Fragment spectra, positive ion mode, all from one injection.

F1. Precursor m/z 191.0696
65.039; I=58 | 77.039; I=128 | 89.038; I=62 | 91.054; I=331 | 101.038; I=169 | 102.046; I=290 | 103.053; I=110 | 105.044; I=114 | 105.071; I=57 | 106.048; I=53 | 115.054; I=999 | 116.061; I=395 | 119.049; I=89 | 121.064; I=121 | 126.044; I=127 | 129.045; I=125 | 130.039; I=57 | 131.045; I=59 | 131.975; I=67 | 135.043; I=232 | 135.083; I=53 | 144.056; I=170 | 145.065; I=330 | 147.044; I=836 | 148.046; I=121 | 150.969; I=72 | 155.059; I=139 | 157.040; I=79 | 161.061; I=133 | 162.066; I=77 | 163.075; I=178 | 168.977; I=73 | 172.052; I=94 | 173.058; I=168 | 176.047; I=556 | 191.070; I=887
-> Peaks explained: 147.044 C9H7O2+, 115.054 C9H7+, 91.054 C7H7+. The ion is C11H11O3+. Estimated probability 1.00. Eluted at 2.5 min.

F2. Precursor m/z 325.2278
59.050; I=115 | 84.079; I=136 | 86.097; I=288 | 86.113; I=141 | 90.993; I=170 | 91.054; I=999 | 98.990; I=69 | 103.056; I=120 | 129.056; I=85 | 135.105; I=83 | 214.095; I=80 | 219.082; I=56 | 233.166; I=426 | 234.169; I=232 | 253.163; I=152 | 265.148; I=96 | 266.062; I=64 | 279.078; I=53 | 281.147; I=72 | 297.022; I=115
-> The ion is C21H29N2O+. Estimated probability 0.98. Eluted at 2.6 min.

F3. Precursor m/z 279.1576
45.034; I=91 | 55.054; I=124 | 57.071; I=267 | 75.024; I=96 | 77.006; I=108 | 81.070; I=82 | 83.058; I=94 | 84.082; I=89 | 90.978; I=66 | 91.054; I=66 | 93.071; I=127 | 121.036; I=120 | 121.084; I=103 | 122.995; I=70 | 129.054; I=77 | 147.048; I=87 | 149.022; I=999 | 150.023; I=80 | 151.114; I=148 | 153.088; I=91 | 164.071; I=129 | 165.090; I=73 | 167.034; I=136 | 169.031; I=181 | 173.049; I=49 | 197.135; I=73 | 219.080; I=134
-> C16H23O4+; most likely C16H22O4 as [M+H]+. No structure assigned. Estimated probability 0.93. Eluted at 13.1 min.

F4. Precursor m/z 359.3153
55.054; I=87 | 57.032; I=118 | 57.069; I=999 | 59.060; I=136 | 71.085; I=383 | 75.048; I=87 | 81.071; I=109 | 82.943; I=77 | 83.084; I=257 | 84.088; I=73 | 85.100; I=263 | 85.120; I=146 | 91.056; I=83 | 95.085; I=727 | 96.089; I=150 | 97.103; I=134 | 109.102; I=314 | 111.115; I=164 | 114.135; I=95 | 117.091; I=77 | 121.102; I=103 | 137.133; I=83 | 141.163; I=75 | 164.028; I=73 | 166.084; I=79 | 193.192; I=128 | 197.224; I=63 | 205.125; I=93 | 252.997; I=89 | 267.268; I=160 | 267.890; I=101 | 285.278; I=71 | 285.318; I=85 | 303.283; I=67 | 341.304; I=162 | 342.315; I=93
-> C21H42O4, [M+H]+: MG 18:0 or an isomer (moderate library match). The spectrum gives chain length, not branching or attachment site. Eluted at 13.6 min.

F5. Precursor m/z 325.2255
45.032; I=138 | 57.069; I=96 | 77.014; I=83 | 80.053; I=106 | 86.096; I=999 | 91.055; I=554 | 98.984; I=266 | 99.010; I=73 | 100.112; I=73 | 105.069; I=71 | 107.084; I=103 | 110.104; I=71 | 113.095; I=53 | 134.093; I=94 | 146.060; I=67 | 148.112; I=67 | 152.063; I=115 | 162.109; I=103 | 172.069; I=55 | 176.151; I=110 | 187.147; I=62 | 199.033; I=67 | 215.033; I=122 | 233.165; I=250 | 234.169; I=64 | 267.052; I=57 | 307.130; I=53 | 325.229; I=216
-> The ion is C21H29N2O+. Likely class: Carboxylic acids and derivatives. Estimated probability 0.98. Eluted at 14.3 min.

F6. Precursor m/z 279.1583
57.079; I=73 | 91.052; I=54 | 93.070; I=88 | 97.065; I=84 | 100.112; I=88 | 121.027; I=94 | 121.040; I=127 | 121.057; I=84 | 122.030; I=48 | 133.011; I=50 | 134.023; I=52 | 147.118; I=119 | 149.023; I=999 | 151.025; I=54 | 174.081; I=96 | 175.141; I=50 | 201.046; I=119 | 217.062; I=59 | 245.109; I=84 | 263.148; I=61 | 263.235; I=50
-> C16H23O4+; most likely C16H22O4 as [M+H]+. No structure assigned. Estimated probability 0.97. Eluted at 14.6 min.

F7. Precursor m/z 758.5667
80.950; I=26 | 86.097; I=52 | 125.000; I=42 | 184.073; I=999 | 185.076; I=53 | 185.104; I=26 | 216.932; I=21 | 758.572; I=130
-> Peaks explained: 184.073 C5H15NO4P+, 125.000 C2H6O4P+, 86.097 C5H12N+. Lipid: PC 34:2 (C42H80NO8P, [M+H]+). Eluted at 16.1 min.

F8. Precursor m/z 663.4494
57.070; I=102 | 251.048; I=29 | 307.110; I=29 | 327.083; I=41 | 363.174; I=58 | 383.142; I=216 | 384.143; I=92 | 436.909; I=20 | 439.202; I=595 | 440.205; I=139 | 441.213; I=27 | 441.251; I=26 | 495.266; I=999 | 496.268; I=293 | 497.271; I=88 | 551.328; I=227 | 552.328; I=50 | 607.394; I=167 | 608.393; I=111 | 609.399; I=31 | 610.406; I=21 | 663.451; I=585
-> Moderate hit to Tris(2,4-di-tert-butylphenyl)phosphate, CC(C)(C)c1ccc(OP(=O)(Oc2ccc(C(C)(C)C)cc2C(C)(C)C)Oc2ccc(C(C)(C)C)cc2C(C)(C)C)c(C(C)(C)C)c1; C42H63O4P as [M+H]+. The formula is firmer than the structure. Eluted at 17.9 min.

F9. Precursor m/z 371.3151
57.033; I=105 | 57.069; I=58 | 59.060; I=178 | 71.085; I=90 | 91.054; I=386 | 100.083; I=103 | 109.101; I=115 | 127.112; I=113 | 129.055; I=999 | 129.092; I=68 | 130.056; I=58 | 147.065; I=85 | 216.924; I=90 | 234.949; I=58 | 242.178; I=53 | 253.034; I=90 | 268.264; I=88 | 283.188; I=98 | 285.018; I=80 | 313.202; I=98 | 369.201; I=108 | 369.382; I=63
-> The ion is C22H43O4+. Estimated probability 0.93. Eluted at 19.2 min.

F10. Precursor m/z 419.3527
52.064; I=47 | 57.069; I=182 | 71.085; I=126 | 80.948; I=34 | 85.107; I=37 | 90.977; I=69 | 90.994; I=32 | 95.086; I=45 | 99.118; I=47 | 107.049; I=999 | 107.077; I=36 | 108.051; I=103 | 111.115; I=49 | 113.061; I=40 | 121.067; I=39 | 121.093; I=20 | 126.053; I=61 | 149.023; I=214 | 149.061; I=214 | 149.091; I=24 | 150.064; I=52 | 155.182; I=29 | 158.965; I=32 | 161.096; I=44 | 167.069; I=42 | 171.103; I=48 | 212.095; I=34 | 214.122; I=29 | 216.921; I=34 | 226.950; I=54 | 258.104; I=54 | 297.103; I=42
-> C27H47O3+; most likely C27H46O3 as [M+H]+. No structure assigned. Estimated probability 0.95. Eluted at 20.5 min.
Possible structures for C27H46O3 [M+H]+ (probability): octadecyl 3-(4-hydroxyphenyl)propanoate, CCCCCCCCCCCCCCCCCCOC(=O)CCc1ccc(O)cc1: 0.34; 3-(4-octadecoxyphenyl)propanoic acid, CCCCCCCCCCCCCCCCCCOc1ccc(CCC(=O)O)cc1: 0.04; something else: 0.62

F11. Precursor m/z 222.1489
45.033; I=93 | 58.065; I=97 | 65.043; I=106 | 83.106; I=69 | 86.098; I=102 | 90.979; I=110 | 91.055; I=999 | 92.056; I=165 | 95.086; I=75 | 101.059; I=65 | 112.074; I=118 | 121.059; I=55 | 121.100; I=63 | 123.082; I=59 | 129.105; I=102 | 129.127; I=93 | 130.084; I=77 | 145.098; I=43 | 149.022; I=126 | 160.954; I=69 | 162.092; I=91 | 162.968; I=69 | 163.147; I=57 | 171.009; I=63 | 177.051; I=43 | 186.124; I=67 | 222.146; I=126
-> The ion is C13H20NO2+. Estimated probability 0.92. Eluted at 22.5 min.

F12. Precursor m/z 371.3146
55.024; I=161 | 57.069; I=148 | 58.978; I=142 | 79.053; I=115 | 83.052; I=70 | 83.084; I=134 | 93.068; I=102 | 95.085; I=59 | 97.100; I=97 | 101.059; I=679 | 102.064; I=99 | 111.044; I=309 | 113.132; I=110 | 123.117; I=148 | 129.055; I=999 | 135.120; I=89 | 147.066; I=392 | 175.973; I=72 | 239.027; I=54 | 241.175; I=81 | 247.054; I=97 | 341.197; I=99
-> C22H43O4+; most likely C22H42O4 as [M+H]+. No structure assigned. Likely class: Fatty Acyls. Estimated probability 0.93. Eluted at 22.6 min.
Possible structures for C22H42O4 [M+H]+ (probability): Di(2-ethylhexyl) adipate, CCCCC(CC)COC(=O)CCCCC(=O)OCC(CC)CCCC: 0.30; bis(2,2,4-trimethylpentyl) hexanedioate, CC(C)CC(C)(C)COC(=O)CCCCC(=O)OCC(C)(C)CC(C)C: 0.05; Dioctyl adipate, CCCCCCCCOC(=O)CCCCC(=O)OCCCCCCCC: 0.04; something else: 0.61

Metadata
Organism: Nepenthes x ventrata
Instrument: Bruker Daltonics maXis series
Study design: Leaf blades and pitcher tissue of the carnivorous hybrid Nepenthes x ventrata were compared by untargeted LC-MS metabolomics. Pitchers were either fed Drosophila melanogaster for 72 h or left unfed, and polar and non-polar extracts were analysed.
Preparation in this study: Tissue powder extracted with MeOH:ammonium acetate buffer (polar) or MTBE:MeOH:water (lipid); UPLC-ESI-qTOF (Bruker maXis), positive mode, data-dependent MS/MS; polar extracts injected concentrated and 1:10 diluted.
This injection: treatment: fed Drosophila melanogaster; method: diluted 1:10 injection, positive mode; material: pitcher tissue; extract: non-polar (MTBE); time: 72 h
Title: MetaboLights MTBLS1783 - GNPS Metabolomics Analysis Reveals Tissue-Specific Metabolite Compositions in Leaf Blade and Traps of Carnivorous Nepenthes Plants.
Keywords: GNPS Metabolomics MetaboLights
